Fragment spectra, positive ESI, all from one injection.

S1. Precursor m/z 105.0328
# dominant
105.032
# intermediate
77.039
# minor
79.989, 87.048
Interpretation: Composition C7H5O+; not identified further. May be an in-source fragment. RT = 1.6 min.
Peak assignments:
- 105.032 precursor
- 77.039 C6H5+ (loss of CO)

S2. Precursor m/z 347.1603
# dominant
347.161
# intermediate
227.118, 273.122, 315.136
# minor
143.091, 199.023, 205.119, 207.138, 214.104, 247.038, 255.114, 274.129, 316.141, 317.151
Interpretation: No confident match or formula. RT = 2.5 min

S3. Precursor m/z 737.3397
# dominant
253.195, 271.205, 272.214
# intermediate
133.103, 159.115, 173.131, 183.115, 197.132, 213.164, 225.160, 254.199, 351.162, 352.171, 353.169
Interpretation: Composition C38H57O10S2+; not identified further. Class: Steroids and steroid derivatives. RT = 4.3 min.
Peak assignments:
- 271.205 C19H27O+
- 253.195 C19H25+
- 197.132 C15H17+
- 173.131 C13H17+

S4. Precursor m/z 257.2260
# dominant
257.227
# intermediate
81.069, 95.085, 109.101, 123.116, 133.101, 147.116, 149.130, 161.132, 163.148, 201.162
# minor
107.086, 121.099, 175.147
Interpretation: Composition C19H29+; not identified further. RT = 6.6 min.
Structure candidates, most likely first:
- 0.08 Androstane-3,17-diol, CC12CCC3C(CCC4CC(O)CCC43C)C1CCC2O as [M+H-2H2O]+
- 0.08 CC12CCCC1C1CC=C3CC(O)CCC3(C)C1CC2 as [M+H-H2O]+
- 0.08 CC12CCCC=C1CCC1C2CCC2(C)C(O)CCC12 as [M+H-H2O]+
- 0.76 something else
Peak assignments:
- 257.227 precursor
- 201.162 C15H21+ (loss of C4H8)
- 175.147 C13H19+ (loss of C6H10)
- 163.148 C12H19+ (loss of C7H10)
- 161.132 C12H17+ (loss of C7H12)
- 147.116 C11H15+ (loss of C8H14)
- 133.101 C10H13+ (loss of C9H16)
- 123.116 C9H15+ (loss of C10H14)
- 109.101 C8H13+ (loss of C11H16)
- 107.086 C8H11+ (loss of C11H18)
- 95.085 C7H11+ (loss of C12H18)

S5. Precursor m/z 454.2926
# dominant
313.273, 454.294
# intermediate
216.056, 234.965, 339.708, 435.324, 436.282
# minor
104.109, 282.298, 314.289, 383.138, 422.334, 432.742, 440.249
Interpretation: Formula only (level 4): ion C21H45NO7P+; adduct uncertain. RT = 7.2 min.
Peak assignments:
- 454.294 precursor
- 436.282 C21H43NO6P+ (loss of H2O)
- 313.273 C19H37O3+ (loss of C2H8NO4P)

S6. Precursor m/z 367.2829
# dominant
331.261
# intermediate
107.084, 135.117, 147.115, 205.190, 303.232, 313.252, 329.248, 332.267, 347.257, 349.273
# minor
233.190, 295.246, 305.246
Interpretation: Composition C22H39O4+; not identified further. RT = 8.4 min.
Peak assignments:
- 349.273 C22H37O3+ (loss of H2O)
- 331.261 C22H35O2+ (loss of 2 H2O)
- 313.252 C22H33O+ (loss of 3 H2O)
- 305.246 C20H33O2+ (loss of C2H6O2)
- 303.232 C20H31O2+ (loss of C2H8O2)
- 233.190 C16H25O+ (loss of C6H14O3)
- 135.117 C10H15+

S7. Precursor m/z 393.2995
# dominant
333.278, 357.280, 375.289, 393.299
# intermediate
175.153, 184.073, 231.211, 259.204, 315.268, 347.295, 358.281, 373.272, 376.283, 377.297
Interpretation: Composition C24H41O4+; not identified further. RT = 9.2 min.
Peak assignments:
- 393.299 precursor
- 375.289 C24H39O3+ (loss of H2O)
- 333.278 C22H37O2+ (loss of C2H4O2)
- 315.268 C22H35O+ (loss of C2H6O3)
- 259.204 C18H27O+ (loss of C6H14O3)
- 231.211 C17H27+ (loss of C7H14O4)
- 184.073 C9H12O4+•

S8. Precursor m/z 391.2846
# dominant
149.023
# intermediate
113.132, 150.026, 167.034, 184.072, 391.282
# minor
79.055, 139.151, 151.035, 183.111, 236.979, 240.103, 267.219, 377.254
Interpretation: Composition C24H39O4+; not identified further. Class: Benzene and substituted derivatives. RT = 11.5 min.
Peak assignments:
- 391.282 precursor
- 184.072 C9H12O4+•
- 167.034 C8H7O4+
- 149.023 C8H5O3+
- 113.132 C8H17+

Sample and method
Species: Homo sapiens
MS platform: maXis 4G
Preparation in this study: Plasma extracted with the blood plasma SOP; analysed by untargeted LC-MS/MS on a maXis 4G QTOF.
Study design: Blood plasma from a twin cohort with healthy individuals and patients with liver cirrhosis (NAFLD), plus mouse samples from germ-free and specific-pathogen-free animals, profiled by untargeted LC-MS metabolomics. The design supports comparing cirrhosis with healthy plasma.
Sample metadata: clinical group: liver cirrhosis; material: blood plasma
Title: Nobel twin study blood plasma
Repository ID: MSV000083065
